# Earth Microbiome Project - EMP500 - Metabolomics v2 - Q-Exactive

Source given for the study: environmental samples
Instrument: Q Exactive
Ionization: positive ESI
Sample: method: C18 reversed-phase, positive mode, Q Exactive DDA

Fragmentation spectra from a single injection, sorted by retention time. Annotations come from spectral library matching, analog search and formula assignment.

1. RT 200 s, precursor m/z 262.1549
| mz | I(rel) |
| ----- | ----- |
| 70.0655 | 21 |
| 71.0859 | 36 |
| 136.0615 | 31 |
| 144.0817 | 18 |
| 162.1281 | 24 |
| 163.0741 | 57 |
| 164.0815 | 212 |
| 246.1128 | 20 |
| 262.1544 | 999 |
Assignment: Tentative composition C14H20N3O2+. Confidence 0.86.
Peak assignments: m/z 70.0655 C4H8N+ (loss of C10H12N2O2) | m/z 71.0859 C5H11+ (loss of C9H9N3O2) | m/z 162.1281 C11H16N+ (loss of C3H4N2O2) | m/z 163.0741 C8H9N3O+• | m/z 164.0815 C8H10N3O+ (loss of C6H10O) | m/z 262.1544 C14H20N3O2+ precursor

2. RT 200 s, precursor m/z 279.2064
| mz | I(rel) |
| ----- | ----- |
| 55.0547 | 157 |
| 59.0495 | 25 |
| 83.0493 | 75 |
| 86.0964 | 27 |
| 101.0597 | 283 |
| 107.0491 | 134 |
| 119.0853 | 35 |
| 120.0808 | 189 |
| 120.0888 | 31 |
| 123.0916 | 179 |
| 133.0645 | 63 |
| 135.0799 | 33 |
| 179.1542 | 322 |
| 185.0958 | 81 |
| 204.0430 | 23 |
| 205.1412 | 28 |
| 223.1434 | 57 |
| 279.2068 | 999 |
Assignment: Tentative composition C16H27N2O2+. Confidence 0.84.
Peak assignments: m/z 55.0547 C4H7+ | m/z 59.0495 C3H7O+ | m/z 83.0493 C5H7O+ (loss of C11H20N2O) | m/z 86.0964 C5H12N+ (loss of C11H15NO2) | m/z 101.0597 C5H9O2+ (loss of C11H18N2) | m/z 107.0491 C7H7O+ (loss of C9H20N2O) | m/z 119.0853 C9H11+ (loss of C7H16N2O2) | m/z 120.0808 C8H10N+ (loss of C8H17NO2) | m/z 123.0916 C7H11N2+ (loss of C9H16O2) | m/z 133.0645 C9H9O+ (loss of C7H18N2O) | m/z 135.0799 C9H11O+ (loss of C7H16N2O) | m/z 179.1542 C11H19N2+ (loss of C5H8O2) | m/z 223.1434 C12H19N2O2+ (loss of C4H8) | m/z 279.2068 C16H27N2O2+ precursor

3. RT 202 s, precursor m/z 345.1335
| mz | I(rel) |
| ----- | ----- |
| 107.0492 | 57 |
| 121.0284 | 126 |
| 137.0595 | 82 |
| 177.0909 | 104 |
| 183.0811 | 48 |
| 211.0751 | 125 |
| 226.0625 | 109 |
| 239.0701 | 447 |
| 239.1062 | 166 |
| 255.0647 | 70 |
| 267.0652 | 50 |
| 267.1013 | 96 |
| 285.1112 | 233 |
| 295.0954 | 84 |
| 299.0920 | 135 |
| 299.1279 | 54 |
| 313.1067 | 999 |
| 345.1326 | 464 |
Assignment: The ion is C19H21O6+. Confidence 1.00.
Peak assignments: m/z 107.0492 C7H7O+ | m/z 121.0284 C7H5O2+ | m/z 137.0595 C8H9O2+ | m/z 177.0909 C11H13O2+ (loss of C8H8O4) | m/z 183.0811 C13H11O+ (loss of C6H10O5) | m/z 211.0751 C14H11O2+ (loss of C5H10O4) | m/z 226.0625 C14H10O3+• | m/z 239.0701 C15H11O3+ (loss of C4H10O3) | m/z 239.1062 C16H15O2+ (loss of C3H6O4) | m/z 255.0647 C15H11O4+ (loss of C4H10O2) | m/z 267.0652 C16H11O4+ (loss of C3H10O2) | m/z 267.1013 C17H15O3+ (loss of C2H6O3) | m/z 285.1112 C17H17O4+ (loss of C2H4O2) | m/z 295.0954 C18H15O4+ (loss of CH6O2) | m/z 299.0920 C17H15O5+ (loss of C2H6O) | m/z 299.1279 C18H19O4+ (loss of CH2O2) | m/z 313.1067 C18H17O5+ (loss of CH4O) | m/z 345.1326 C19H21O6+ precursor

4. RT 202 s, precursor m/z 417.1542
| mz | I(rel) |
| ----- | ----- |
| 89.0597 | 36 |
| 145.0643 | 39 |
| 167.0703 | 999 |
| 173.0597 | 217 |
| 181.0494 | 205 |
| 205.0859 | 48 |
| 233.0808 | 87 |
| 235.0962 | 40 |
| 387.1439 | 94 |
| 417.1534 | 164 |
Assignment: The ion is C22H25O8+. Class: Furanoid lignans. Confidence 0.99.
Peak assignments: m/z 167.0703 C9H11O3+ | m/z 173.0597 C11H9O2+ | m/z 181.0494 C9H9O4+ | m/z 205.0859 C12H13O3+ | m/z 233.0808 C13H13O4+ (loss of C9H12O4) | m/z 235.0962 C13H15O4+ (loss of C9H10O4) | m/z 387.1439 C21H23O7+ (loss of CH2O) | m/z 417.1534 C22H25O8+ precursor

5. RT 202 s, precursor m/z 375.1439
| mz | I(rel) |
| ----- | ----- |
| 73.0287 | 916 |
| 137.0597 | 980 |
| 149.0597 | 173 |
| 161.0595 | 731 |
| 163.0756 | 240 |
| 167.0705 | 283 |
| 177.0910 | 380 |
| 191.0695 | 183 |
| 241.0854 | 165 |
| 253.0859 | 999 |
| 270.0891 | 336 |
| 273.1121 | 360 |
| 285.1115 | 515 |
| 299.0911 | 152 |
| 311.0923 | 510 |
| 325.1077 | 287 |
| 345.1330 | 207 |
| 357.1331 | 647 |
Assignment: The ion is C20H23O7+. Confidence 0.99.
Peak assignments: m/z 73.0287 C3H5O2+ | m/z 137.0597 C8H9O2+ | m/z 149.0597 C9H9O2+ | m/z 161.0595 C10H9O2+ | m/z 163.0756 C10H11O2+ | m/z 167.0705 C9H11O3+ | m/z 177.0910 C11H13O2+ (loss of C9H10O5) | m/z 191.0695 C11H11O3+ (loss of C9H12O4) | m/z 241.0854 C15H13O3+ (loss of C5H10O4) | m/z 253.0859 C16H13O3+ (loss of C4H10O4) | m/z 270.0891 C16H14O4+• | m/z 273.1121 C16H17O4+ (loss of C4H6O3) | m/z 285.1115 C17H17O4+ (loss of C3H6O3) | m/z 299.0911 C17H15O5+ (loss of C3H8O2) | m/z 325.1077 C19H17O5+ (loss of CH6O2) | m/z 345.1330 C19H21O6+ (loss of CH2O) | m/z 357.1331 C20H21O6+ (loss of H2O)

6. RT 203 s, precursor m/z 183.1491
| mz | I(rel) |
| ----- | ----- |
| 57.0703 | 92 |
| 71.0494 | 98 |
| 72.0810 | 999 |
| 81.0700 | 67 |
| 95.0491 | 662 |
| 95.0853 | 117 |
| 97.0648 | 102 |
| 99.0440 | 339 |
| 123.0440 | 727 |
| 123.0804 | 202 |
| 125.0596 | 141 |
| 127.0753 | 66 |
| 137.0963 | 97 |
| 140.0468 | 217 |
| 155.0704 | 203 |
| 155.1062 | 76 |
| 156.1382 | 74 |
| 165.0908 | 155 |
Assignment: C10H19N2O+; most likely C10H18N2O as [M+H]+. No structure assigned. Confidence 0.96.
Peak assignments: m/z 57.0703 C4H9+ (loss of C6H10N2O) | m/z 71.0494 C4H7O+ (loss of C6H12N2) | m/z 72.0810 C4H10N+ (loss of C6H9NO) | m/z 81.0700 C6H9+ (loss of C4H10N2O) | m/z 95.0491 C6H7O+ (loss of C4H12N2) | m/z 95.0853 C7H11+ (loss of C3H8N2O) | m/z 97.0648 C6H9O+ (loss of C4H10N2) | m/z 123.0804 C8H11O+ (loss of C2H8N2) | m/z 137.0963 C9H13O+ (loss of CH6N2) | m/z 156.1382 C9H18NO+ (loss of HCN)

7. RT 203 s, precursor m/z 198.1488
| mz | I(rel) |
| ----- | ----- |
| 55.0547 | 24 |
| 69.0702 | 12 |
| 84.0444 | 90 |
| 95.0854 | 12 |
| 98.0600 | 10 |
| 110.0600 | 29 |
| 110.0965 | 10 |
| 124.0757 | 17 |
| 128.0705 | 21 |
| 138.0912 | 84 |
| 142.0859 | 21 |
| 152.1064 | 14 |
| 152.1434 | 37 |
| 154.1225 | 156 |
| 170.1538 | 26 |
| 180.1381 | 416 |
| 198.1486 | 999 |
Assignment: The ion is C11H20NO2+. Confidence 1.00.
Peak assignments: m/z 55.0547 C4H7+ (loss of C7H13NO2) | m/z 84.0444 C4H6NO+ (loss of C7H14O) | m/z 110.0600 C6H8NO+ (loss of C5H12O) | m/z 124.0757 C7H10NO+ (loss of C4H10O) | m/z 128.0705 C6H10NO2+ (loss of C5H10) | m/z 138.0912 C8H12NO+ (loss of C3H8O) | m/z 142.0859 C7H12NO2+ (loss of C4H8) | m/z 152.1434 C10H18N+ (loss of CH2O2) | m/z 154.1225 C9H16NO+ (loss of C2H4O) | m/z 170.1538 C10H20NO+ (loss of CO) | m/z 180.1381 C11H18NO+ (loss of H2O) | m/z 198.1486 C11H20NO2+ precursor

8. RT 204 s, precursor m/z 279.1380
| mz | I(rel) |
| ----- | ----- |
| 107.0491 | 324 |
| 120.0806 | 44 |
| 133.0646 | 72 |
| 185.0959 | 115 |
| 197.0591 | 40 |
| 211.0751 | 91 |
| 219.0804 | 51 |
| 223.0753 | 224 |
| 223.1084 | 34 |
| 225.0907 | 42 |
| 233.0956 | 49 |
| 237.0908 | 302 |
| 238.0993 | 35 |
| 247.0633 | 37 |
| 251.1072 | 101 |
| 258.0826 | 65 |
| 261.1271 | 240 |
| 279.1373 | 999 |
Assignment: Formula only (level 4): ion C19H19O2+; adduct uncertain.
Peak assignments: m/z 107.0491 C7H7O+ (loss of C12H12O) | m/z 133.0646 C9H9O+ (loss of C10H10O) | m/z 185.0959 C13H13O+ (loss of C6H6O) | m/z 197.0591 C13H9O2+ (loss of C6H10) | m/z 211.0751 C14H11O2+ (loss of C5H8) | m/z 219.0804 C16H11O+ (loss of C3H8O) | m/z 223.0753 C15H11O2+ (loss of C4H8) | m/z 225.0907 C15H13O2+ (loss of C4H6) | m/z 233.0956 C17H13O+ (loss of C2H6O) | m/z 237.0908 C16H13O2+ (loss of C3H6) | m/z 238.0993 C16H14O2+• | m/z 251.1072 C17H15O2+ (loss of C2H4) | m/z 261.1271 C19H17O+ (loss of H2O) | m/z 279.1373 C19H19O2+ precursor

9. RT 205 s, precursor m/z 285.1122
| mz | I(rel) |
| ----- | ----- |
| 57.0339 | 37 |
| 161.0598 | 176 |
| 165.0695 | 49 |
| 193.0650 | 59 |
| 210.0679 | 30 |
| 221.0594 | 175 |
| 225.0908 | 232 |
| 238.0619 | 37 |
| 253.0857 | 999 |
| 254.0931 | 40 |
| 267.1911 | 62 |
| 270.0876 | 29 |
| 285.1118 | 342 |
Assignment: The ion is C17H17O4+. Confidence 1.00.
Peak assignments: m/z 161.0598 C10H9O2+ (loss of C7H8O2) | m/z 165.0695 C13H9+ (loss of C4H8O4) | m/z 193.0650 C14H9O+ (loss of C3H8O3) | m/z 221.0594 C15H9O2+ (loss of C2H8O2) | m/z 225.0908 C15H13O2+ (loss of C2H4O2) | m/z 253.0857 C16H13O3+ (loss of CH4O) | m/z 285.1118 C17H17O4+ precursor

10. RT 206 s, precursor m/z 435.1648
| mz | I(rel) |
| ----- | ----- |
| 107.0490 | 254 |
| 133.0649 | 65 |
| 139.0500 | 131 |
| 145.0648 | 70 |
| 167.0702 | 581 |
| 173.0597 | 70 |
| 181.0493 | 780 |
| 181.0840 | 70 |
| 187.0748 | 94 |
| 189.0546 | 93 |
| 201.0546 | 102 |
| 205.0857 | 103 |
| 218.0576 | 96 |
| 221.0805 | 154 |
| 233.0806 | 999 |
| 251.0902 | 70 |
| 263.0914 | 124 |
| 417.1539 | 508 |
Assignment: C22H27O9+; most likely C22H26O9 as [M+H]+. No structure assigned. Confidence 0.99.
Possible structures for C22H26O9 [M+H]+ (probability): 0.45 Ciwujiatone, COc1cc(C(=O)C2COC(c3cc(OC)c(O)c(OC)c3)C2CO)cc(OC)c1O | 0.03 COc1cc(C2OCC3C2COC3(O)c2cc(OC)c(O)c(OC)c2)cc(OC)c1O (in silico) | 0.52 none of these
Peak assignments: m/z 107.0490 C7H7O+ | m/z 133.0649 C9H9O+ | m/z 145.0648 C10H9O+ | m/z 167.0702 C9H11O3+ | m/z 173.0597 C11H9O2+ | m/z 181.0493 C9H9O4+ | m/z 187.0748 C12H11O2+ | m/z 189.0546 C11H9O3+ | m/z 201.0546 C12H9O3+ | m/z 205.0857 C12H13O3+ | m/z 221.0805 C12H13O4+ | m/z 233.0806 C13H13O4+ | m/z 263.0914 C14H15O5+ (loss of C8H12O4) | m/z 417.1539 C22H25O8+ (loss of H2O)

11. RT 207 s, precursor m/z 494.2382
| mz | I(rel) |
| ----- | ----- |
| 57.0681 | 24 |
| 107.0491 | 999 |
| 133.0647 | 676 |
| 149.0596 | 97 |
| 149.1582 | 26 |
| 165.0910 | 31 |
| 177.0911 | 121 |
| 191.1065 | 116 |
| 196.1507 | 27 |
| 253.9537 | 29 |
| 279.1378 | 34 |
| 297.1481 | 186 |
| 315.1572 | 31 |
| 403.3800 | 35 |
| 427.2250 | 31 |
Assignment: [M+NH4]+, C25H32O9, O=C(CCc1ccc(O)cc1)CC(CCc1ccc(O)cc1)OC1OC(CO)C(O)C(O)C1O, 1,7-bis(4-hydroxyphenyl)-5-[(2R,3R,4S,5S,6R)-3,4,5-trihydroxy-6-(hydroxymethyl)oxan-2-yl]oxyheptan-3-one [level 2] A positional isomer or stereoisomer could give the same spectrum.
Peak assignments: m/z 107.0491 C7H7O+ | m/z 133.0647 C9H9O+ | m/z 149.0596 C9H9O2+ | m/z 165.0910 C10H13O2+ | m/z 177.0911 C11H13O2+ | m/z 191.1065 C12H15O2+ | m/z 297.1481 C19H21O3+ (loss of C6H15NO6)

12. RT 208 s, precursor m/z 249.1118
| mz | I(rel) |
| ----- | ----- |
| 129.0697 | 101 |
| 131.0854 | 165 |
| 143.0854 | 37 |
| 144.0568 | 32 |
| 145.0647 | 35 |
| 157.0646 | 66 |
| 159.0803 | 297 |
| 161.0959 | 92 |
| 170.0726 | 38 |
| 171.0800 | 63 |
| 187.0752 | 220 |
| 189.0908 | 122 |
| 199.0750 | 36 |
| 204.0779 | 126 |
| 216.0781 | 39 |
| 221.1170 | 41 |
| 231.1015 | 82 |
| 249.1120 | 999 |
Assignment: The ion is C14H17O4+. Confidence 1.00.
Peak assignments: m/z 129.0697 C10H9+ (loss of C4H8O4) | m/z 131.0854 C10H11+ (loss of C4H6O4) | m/z 143.0854 C11H11+ (loss of C3H6O4) | m/z 144.0568 C10H8O+• | m/z 145.0647 C10H9O+ (loss of C4H8O3) | m/z 157.0646 C11H9O+ (loss of C3H8O3) | m/z 159.0803 C11H11O+ (loss of C3H6O3) | m/z 161.0959 C11H13O+ (loss of C3H4O3) | m/z 170.0726 C12H10O+• | m/z 171.0800 C12H11O+ (loss of C2H6O3) | m/z 187.0752 C12H11O2+ (loss of C2H6O2) | m/z 189.0908 C12H13O2+ (loss of C2H4O2) | m/z 199.0750 C13H11O2+ (loss of CH6O2) | m/z 204.0779 C12H12O3+• | m/z 216.0781 C13H12O3+• | m/z 221.1170 C13H17O3+ (loss of CO) | m/z 231.1015 C14H15O3+ (loss of H2O) | m/z 249.1120 C14H17O4+ precursor

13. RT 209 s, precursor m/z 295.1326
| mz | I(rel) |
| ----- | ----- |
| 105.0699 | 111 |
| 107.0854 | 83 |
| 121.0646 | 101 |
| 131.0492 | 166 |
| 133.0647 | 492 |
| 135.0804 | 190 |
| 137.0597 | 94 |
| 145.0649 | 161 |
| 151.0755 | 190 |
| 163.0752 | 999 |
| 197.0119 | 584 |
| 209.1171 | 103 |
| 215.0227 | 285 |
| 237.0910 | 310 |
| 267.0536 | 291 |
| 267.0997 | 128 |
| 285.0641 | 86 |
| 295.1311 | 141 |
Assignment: The ion is C19H19O3+. Confidence 0.99.
Peak assignments: m/z 105.0699 C8H9+ (loss of C11H10O3) | m/z 107.0854 C8H11+ (loss of C11H8O3) | m/z 121.0646 C8H9O+ (loss of C11H10O2) | m/z 131.0492 C9H7O+ (loss of C10H12O2) | m/z 133.0647 C9H9O+ (loss of C10H10O2) | m/z 135.0804 C9H11O+ (loss of C10H8O2) | m/z 137.0597 C8H9O2+ (loss of C11H10O) | m/z 145.0649 C10H9O+ (loss of C9H10O2) | m/z 151.0755 C9H11O2+ (loss of C10H8O) | m/z 163.0752 C10H11O2+ (loss of C9H8O) | m/z 237.0910 C16H13O2+ (loss of C3H6O) | m/z 295.1311 C19H19O3+ precursor

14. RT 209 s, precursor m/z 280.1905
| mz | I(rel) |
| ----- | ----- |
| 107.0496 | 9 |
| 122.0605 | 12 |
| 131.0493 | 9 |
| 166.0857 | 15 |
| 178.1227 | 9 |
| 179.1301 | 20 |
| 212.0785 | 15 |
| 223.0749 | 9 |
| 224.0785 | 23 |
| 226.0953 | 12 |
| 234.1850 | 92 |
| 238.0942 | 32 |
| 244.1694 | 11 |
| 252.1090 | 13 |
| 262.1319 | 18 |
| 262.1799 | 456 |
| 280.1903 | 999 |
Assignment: C16H26NO3+; most likely C16H25NO3 as [M+H]+. No structure assigned. Confidence 0.95.
Peak assignments: m/z 234.1850 C15H24NO+ (loss of CH2O2) | m/z 262.1799 C16H24NO2+ (loss of H2O) | m/z 280.1903 C16H26NO3+ precursor

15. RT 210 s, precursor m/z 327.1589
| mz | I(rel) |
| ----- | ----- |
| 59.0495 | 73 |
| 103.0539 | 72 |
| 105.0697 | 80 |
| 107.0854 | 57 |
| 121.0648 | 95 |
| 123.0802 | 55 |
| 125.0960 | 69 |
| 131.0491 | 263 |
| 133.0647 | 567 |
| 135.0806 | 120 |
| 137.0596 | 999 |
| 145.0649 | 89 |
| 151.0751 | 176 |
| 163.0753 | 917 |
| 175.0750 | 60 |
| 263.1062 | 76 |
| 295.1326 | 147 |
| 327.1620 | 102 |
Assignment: The ion is C20H23O4+. Confidence 1.00.
Possible structures (probability): 0.30 Secoisolariciresinol, COc1cc(CC(CO)C(CO)Cc2ccc(O)c(OC)c2)ccc1O as [M+H-2H2O]+ | 0.03 COc1ccc2c(c1)CC(C1COc3ccc(OC)cc3C1)CO2 as [M+H]+ | 0.67 none of these
Peak assignments: m/z 59.0495 C3H7O+ | m/z 103.0539 C8H7+ | m/z 105.0697 C8H9+ | m/z 107.0854 C8H11+ | m/z 121.0648 C8H9O+ | m/z 123.0802 C8H11O+ | m/z 125.0960 C8H13O+ | m/z 131.0491 C9H7O+ (loss of C11H16O3) | m/z 133.0647 C9H9O+ (loss of C11H14O3) | m/z 135.0806 C9H11O+ (loss of C11H12O3) | m/z 137.0596 C8H9O2+ (loss of C12H14O2) | m/z 145.0649 C10H9O+ (loss of C10H14O3) | m/z 151.0751 C9H11O2+ (loss of C11H12O2) | m/z 163.0753 C10H11O2+ (loss of C10H12O2) | m/z 175.0750 C11H11O2+ (loss of C9H12O2) | m/z 263.1062 C18H15O2+ (loss of C2H8O2) | m/z 295.1326 C19H19O3+ (loss of CH4O) | m/z 327.1620 C20H23O4+ precursor

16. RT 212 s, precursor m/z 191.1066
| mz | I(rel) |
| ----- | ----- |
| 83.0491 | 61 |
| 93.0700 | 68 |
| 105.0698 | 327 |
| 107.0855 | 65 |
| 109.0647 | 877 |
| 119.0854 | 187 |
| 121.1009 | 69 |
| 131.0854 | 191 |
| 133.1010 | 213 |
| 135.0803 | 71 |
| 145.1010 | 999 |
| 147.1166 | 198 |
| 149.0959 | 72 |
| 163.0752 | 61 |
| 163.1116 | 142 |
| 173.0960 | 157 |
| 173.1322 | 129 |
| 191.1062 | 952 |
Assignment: The ion is C12H15O2+. Confidence 1.00.
Peak assignments: m/z 83.0491 C5H7O+ (loss of C7H8O) | m/z 93.0700 C7H9+ (loss of C5H6O2) | m/z 105.0698 C8H9+ (loss of C4H6O2) | m/z 107.0855 C8H11+ (loss of C4H4O2) | m/z 109.0647 C7H9O+ (loss of C5H6O) | m/z 119.0854 C9H11+ (loss of C3H4O2) | m/z 121.1009 C9H13+ (loss of C3H2O2) | m/z 131.0854 C10H11+ (loss of C2H4O2) | m/z 133.1010 C10H13+ (loss of C2H2O2) | m/z 135.0803 C9H11O+ (loss of C3H4O) | m/z 145.1010 C11H13+ (loss of CH2O2) | m/z 147.1166 C11H15+ (loss of CO2) | m/z 149.0959 C10H13O+ (loss of C2H2O) | m/z 163.0752 C10H11O2+ (loss of C2H4) | m/z 163.1116 C11H15O+ (loss of CO) | m/z 173.0960 C12H13O+ (loss of H2O) | m/z 191.1062 C12H15O2+ precursor

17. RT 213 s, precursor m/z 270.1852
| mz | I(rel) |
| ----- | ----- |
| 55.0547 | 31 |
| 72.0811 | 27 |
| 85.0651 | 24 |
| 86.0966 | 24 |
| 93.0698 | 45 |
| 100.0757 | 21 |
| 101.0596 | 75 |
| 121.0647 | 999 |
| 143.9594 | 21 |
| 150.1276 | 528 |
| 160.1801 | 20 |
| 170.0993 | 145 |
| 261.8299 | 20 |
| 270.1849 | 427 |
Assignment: C18H24NO+; most likely C18H23NO as [M+H]+. No structure assigned. Confidence 0.84.
Possible structures for C18H23NO [M+H]+ (probability): 0.43 4-[2-(4-phenylbutylamino)ethyl]phenol, Oc1ccc(CCNCCCCc2ccccc2)cc1 | 0.57 none of these
Peak assignments: m/z 93.0698 C7H9+ (loss of C11H15NO) | m/z 121.0647 C8H9O+ (loss of C10H15N) | m/z 150.1276 C10H16N+ (loss of C8H8O) | m/z 270.1849 C18H24NO+ precursor

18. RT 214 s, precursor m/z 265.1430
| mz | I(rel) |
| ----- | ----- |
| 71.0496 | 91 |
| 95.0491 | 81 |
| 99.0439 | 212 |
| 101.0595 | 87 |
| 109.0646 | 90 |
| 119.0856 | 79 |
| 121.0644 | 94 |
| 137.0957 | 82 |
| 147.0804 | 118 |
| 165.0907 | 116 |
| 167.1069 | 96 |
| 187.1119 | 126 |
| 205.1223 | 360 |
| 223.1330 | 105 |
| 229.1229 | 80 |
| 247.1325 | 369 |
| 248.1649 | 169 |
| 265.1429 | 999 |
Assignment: The ion is C15H21O4+. Confidence 1.00.
Peak assignments: m/z 71.0496 C4H7O+ (loss of C11H14O3) | m/z 95.0491 C6H7O+ (loss of C9H14O3) | m/z 99.0439 C5H7O2+ (loss of C10H14O2) | m/z 101.0595 C5H9O2+ (loss of C10H12O2) | m/z 109.0646 C7H9O+ (loss of C8H12O3) | m/z 119.0856 C9H11+ (loss of C6H10O4) | m/z 121.0644 C8H9O+ (loss of C7H12O3) | m/z 137.0957 C9H13O+ (loss of C6H8O3) | m/z 147.0804 C10H11O+ (loss of C5H10O3) | m/z 165.0907 C10H13O2+ (loss of C5H8O2) | m/z 167.1069 C10H15O2+ (loss of C5H6O2) | m/z 187.1119 C13H15O+ (loss of C2H6O3) | m/z 205.1223 C13H17O2+ (loss of C2H4O2) | m/z 223.1330 C13H19O3+ (loss of C2H2O) | m/z 229.1229 C15H17O2+ (loss of 2 H2O) | m/z 247.1325 C15H19O3+ (loss of H2O) | m/z 265.1429 C15H21O4+ precursor

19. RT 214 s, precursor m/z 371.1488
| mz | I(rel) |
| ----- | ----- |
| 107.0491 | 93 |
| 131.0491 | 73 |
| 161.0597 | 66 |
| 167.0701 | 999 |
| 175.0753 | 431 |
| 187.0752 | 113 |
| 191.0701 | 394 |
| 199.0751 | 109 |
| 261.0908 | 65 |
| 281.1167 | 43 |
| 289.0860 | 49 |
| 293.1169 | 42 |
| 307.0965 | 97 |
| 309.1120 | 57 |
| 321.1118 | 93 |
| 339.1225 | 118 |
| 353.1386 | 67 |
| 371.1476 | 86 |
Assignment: Tentative composition C21H23O6+. Confidence 0.81.
Peak assignments: m/z 107.0491 C7H7O+ | m/z 131.0491 C9H7O+ | m/z 161.0597 C10H9O2+ | m/z 167.0701 C9H11O3+ | m/z 175.0753 C11H11O2+ (loss of C10H12O4) | m/z 187.0752 C12H11O2+ (loss of C9H12O4) | m/z 191.0701 C11H11O3+ (loss of C10H12O3) | m/z 199.0751 C13H11O2+ (loss of C8H12O4) | m/z 261.0908 C18H13O2+ (loss of C3H10O4) | m/z 281.1167 C18H17O3+ (loss of C3H6O3) | m/z 289.0860 C19H13O3+ (loss of C2H10O3) | m/z 293.1169 C19H17O3+ (loss of C2H6O3) | m/z 307.0965 C19H15O4+ (loss of C2H8O2) | m/z 309.1120 C19H17O4+ (loss of C2H6O2) | m/z 321.1118 C20H17O4+ (loss of CH6O2) | m/z 339.1225 C20H19O5+ (loss of CH4O) | m/z 353.1386 C21H21O5+ (loss of H2O) | m/z 371.1476 C21H23O6+ precursor

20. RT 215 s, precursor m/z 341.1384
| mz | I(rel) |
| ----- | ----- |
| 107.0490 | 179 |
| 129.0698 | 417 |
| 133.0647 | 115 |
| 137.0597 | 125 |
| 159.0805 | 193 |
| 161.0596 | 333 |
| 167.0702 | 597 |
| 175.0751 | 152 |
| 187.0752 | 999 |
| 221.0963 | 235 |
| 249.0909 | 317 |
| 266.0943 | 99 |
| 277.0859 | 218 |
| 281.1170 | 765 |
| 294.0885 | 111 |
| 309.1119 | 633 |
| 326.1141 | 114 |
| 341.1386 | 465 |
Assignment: The ion is C20H21O5+. Confidence 0.98.
Peak assignments: m/z 107.0490 C7H7O+ | m/z 129.0698 C10H9+ | m/z 133.0647 C9H9O+ | m/z 137.0597 C8H9O2+ | m/z 159.0805 C11H11O+ (loss of C9H10O4) | m/z 161.0596 C10H9O2+ (loss of C10H12O3) | m/z 167.0702 C9H11O3+ (loss of C11H10O2) | m/z 175.0751 C11H11O2+ (loss of C9H10O3) | m/z 187.0752 C12H11O2+ (loss of C8H10O3) | m/z 221.0963 C16H13O+ (loss of C4H8O4) | m/z 249.0909 C17H13O2+ (loss of C3H8O3) | m/z 277.0859 C18H13O3+ (loss of C2H8O2) | m/z 281.1170 C18H17O3+ (loss of C2H4O2) | m/z 294.0885 C18H14O4+• | m/z 309.1119 C19H17O4+ (loss of CH4O) | m/z 326.1141 C19H18O5+• | m/z 341.1386 C20H21O5+ precursor

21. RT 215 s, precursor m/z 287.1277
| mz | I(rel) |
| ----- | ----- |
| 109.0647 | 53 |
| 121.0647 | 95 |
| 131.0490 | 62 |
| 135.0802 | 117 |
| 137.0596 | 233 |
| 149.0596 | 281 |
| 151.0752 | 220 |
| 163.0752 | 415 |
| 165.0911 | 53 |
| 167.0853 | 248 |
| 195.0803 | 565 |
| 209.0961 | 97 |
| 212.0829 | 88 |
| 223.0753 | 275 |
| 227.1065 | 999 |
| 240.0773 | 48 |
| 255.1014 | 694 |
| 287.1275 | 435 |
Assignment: The ion is C17H19O4+. Confidence 1.00.
Peak assignments: m/z 109.0647 C7H9O+ (loss of C10H10O3) | m/z 121.0647 C8H9O+ (loss of C9H10O3) | m/z 131.0490 C9H7O+ (loss of C8H12O3) | m/z 135.0802 C9H11O+ (loss of C8H8O3) | m/z 137.0596 C8H9O2+ (loss of C9H10O2) | m/z 149.0596 C9H9O2+ (loss of C8H10O2) | m/z 151.0752 C9H11O2+ (loss of C8H8O2) | m/z 163.0752 C10H11O2+ (loss of C7H8O2) | m/z 165.0911 C10H13O2+ (loss of C7H6O2) | m/z 167.0853 C13H11+ (loss of C4H8O4) | m/z 195.0803 C14H11O+ (loss of C3H8O3) | m/z 209.0961 C15H13O+ (loss of C2H6O3) | m/z 223.0753 C15H11O2+ (loss of C2H8O2) | m/z 227.1065 C15H15O2+ (loss of C2H4O2) | m/z 255.1014 C16H15O3+ (loss of CH4O) | m/z 287.1275 C17H19O4+ precursor

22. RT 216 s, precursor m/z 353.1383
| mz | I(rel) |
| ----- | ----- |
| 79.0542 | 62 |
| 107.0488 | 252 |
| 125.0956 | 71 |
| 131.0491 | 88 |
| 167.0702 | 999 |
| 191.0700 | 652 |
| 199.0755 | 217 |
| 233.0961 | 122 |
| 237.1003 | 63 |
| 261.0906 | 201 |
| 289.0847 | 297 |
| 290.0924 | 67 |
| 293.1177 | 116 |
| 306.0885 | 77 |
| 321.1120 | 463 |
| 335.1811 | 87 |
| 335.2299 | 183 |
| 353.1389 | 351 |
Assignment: The ion is C21H21O5+. Confidence 1.00.
Peak assignments: m/z 79.0542 C6H7+ | m/z 107.0488 C7H7O+ | m/z 125.0956 C8H13O+ | m/z 131.0491 C9H7O+ | m/z 167.0702 C9H11O3+ (loss of C12H10O2) | m/z 191.0700 C11H11O3+ (loss of C10H10O2) | m/z 199.0755 C13H11O2+ (loss of C8H10O3) | m/z 233.0961 C17H13O+ (loss of C4H8O4) | m/z 261.0906 C18H13O2+ (loss of C3H8O3) | m/z 289.0847 C19H13O3+ (loss of C2H8O2) | m/z 293.1177 C19H17O3+ (loss of C2H4O2) | m/z 321.1120 C20H17O4+ (loss of CH4O) | m/z 353.1389 C21H21O5+ precursor

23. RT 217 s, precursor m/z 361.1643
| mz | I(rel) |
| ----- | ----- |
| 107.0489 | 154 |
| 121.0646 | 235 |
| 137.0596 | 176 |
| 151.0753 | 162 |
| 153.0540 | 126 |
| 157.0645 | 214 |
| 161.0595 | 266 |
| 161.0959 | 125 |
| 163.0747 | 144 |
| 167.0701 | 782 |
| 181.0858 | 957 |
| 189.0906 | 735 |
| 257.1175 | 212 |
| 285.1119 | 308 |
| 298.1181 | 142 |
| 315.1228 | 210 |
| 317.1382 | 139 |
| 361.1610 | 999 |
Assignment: Unassigned.

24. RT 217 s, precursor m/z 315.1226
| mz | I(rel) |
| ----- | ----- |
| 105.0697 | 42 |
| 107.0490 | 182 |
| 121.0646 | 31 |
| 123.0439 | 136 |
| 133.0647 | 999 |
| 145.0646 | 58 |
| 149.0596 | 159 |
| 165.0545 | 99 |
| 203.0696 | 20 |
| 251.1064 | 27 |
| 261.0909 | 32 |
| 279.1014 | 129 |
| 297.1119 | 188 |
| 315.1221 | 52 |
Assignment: The ion is C18H19O5+. Confidence 1.00.
Peak assignments: m/z 105.0697 C8H9+ | m/z 107.0490 C7H7O+ | m/z 123.0439 C7H7O2+ (loss of C11H12O3) | m/z 133.0647 C9H9O+ (loss of C9H10O4) | m/z 145.0646 C10H9O+ (loss of C8H10O4) | m/z 149.0596 C9H9O2+ (loss of C9H10O3) | m/z 165.0545 C9H9O3+ (loss of C9H10O2) | m/z 279.1014 C18H15O3+ (loss of 2 H2O) | m/z 297.1119 C18H17O4+ (loss of H2O) | m/z 315.1221 C18H19O5+ precursor

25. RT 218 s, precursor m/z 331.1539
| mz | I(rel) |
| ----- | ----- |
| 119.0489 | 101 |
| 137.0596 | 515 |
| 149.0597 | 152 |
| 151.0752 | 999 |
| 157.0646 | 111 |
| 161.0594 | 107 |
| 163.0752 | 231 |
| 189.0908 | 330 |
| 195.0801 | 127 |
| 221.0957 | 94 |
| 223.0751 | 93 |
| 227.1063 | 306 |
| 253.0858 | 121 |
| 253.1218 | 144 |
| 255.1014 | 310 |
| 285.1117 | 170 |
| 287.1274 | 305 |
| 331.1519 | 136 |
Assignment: The ion is C19H23O5+. Confidence 1.00.
Peak assignments: m/z 119.0489 C8H7O+ | m/z 137.0596 C8H9O2+ (loss of C11H14O3) | m/z 149.0597 C9H9O2+ (loss of C10H14O3) | m/z 151.0752 C9H11O2+ (loss of C10H12O3) | m/z 157.0646 C11H9O+ (loss of C8H14O4) | m/z 161.0594 C10H9O2+ (loss of C9H14O3) | m/z 163.0752 C10H11O2+ (loss of C9H12O3) | m/z 189.0908 C12H13O2+ (loss of C7H10O3) | m/z 195.0801 C14H11O+ (loss of C5H12O4) | m/z 221.0957 C16H13O+ (loss of C3H10O4) | m/z 227.1063 C15H15O2+ (loss of C4H8O3) | m/z 253.0858 C16H13O3+ (loss of C3H10O2) | m/z 253.1218 C17H17O2+ (loss of C2H6O3) | m/z 255.1014 C16H15O3+ (loss of C3H8O2) | m/z 285.1117 C17H17O4+ (loss of C2H6O) | m/z 287.1274 C17H19O4+ (loss of C2H4O) | m/z 331.1519 C19H23O5+ precursor

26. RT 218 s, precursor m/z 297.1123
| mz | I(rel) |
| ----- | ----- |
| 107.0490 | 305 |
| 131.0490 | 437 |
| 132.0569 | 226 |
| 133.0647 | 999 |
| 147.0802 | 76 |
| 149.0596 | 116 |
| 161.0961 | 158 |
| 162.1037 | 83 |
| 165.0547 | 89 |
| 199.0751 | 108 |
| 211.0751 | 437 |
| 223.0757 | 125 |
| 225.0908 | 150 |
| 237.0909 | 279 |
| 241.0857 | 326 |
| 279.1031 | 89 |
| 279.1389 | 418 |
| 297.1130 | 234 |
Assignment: The ion is C18H17O4+. Confidence 1.00.
Peak assignments: m/z 107.0490 C7H7O+ (loss of C11H10O3) | m/z 131.0490 C9H7O+ (loss of C9H10O3) | m/z 132.0569 C9H8O+• | m/z 133.0647 C9H9O+ (loss of C9H8O3) | m/z 147.0802 C10H11O+ (loss of C8H6O3) | m/z 149.0596 C9H9O2+ (loss of C9H8O2) | m/z 161.0961 C11H13O+ (loss of C7H4O3) | m/z 165.0547 C9H9O3+ (loss of C9H8O) | m/z 199.0751 C13H11O2+ (loss of C5H6O2) | m/z 211.0751 C14H11O2+ (loss of C4H6O2) | m/z 223.0757 C15H11O2+ (loss of C3H6O2) | m/z 225.0908 C15H13O2+ (loss of C3H4O2) | m/z 237.0909 C16H13O2+ (loss of C2H4O2) | m/z 241.0857 C15H13O3+ (loss of C3H4O) | m/z 297.1130 C18H17O4+ precursor

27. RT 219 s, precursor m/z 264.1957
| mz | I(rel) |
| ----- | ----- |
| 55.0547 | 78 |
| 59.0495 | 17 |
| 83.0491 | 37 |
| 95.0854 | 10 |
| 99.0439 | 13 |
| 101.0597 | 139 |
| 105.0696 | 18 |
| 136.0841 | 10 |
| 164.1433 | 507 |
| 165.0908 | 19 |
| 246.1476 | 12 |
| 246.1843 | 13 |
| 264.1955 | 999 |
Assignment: The ion is C16H26NO2+. Confidence 0.99.
Peak assignments: m/z 55.0547 C4H7+ | m/z 83.0491 C5H7O+ (loss of C11H19NO) | m/z 101.0597 C5H9O2+ (loss of C11H17N) | m/z 164.1433 C11H18N+ (loss of C5H8O2) | m/z 264.1955 C16H26NO2+ precursor

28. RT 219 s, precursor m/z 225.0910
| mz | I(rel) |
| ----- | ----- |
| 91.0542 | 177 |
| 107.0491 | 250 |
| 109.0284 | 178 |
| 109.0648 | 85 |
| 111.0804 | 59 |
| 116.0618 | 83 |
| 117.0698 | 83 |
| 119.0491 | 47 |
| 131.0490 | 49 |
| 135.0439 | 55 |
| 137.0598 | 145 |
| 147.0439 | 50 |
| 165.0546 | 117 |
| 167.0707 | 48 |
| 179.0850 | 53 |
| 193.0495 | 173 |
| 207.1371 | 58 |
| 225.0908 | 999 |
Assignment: The ion is C15H13O2+. Confidence 1.00.
Peak assignments: m/z 91.0542 C7H7+ (loss of C8H6O2) | m/z 107.0491 C7H7O+ (loss of C8H6O) | m/z 109.0284 C6H5O2+ (loss of C9H8) | m/z 109.0648 C7H9O+ (loss of C8H4O) | m/z 116.0618 C9H8+• | m/z 117.0698 C9H9+ (loss of C6H4O2) | m/z 119.0491 C8H7O+ (loss of C7H6O) | m/z 131.0490 C9H7O+ (loss of C6H6O) | m/z 135.0439 C8H7O2+ (loss of C7H6) | m/z 137.0598 C8H9O2+ (loss of C7H4) | m/z 147.0439 C9H7O2+ (loss of C6H6) | m/z 179.0850 C14H11+ (loss of CH2O2) | m/z 225.0908 C15H13O2+ precursor

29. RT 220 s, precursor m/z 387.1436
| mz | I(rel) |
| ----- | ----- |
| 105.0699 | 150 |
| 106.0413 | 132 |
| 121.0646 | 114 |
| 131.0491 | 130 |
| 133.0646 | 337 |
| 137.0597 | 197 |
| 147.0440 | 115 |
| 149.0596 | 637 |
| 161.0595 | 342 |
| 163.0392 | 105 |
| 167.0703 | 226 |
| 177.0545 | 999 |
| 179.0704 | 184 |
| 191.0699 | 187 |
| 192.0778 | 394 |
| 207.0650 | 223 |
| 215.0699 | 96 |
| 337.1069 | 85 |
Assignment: The ion is C21H23O7+. Confidence 1.00.
Peak assignments: m/z 105.0699 C8H9+ | m/z 106.0413 C7H6O+• | m/z 121.0646 C8H9O+ | m/z 131.0491 C9H7O+ | m/z 133.0646 C9H9O+ | m/z 137.0597 C8H9O2+ | m/z 147.0440 C9H7O2+ | m/z 149.0596 C9H9O2+ | m/z 161.0595 C10H9O2+ | m/z 163.0392 C9H7O3+ | m/z 167.0703 C9H11O3+ | m/z 177.0545 C10H9O3+ | m/z 179.0704 C10H11O3+ | m/z 191.0699 C11H11O3+ (loss of C10H12O4) | m/z 192.0778 C11H12O3+• | m/z 207.0650 C11H11O4+ (loss of C10H12O3) | m/z 215.0699 C13H11O3+ (loss of C8H12O4) | m/z 337.1069 C20H17O5+ (loss of CH6O2)
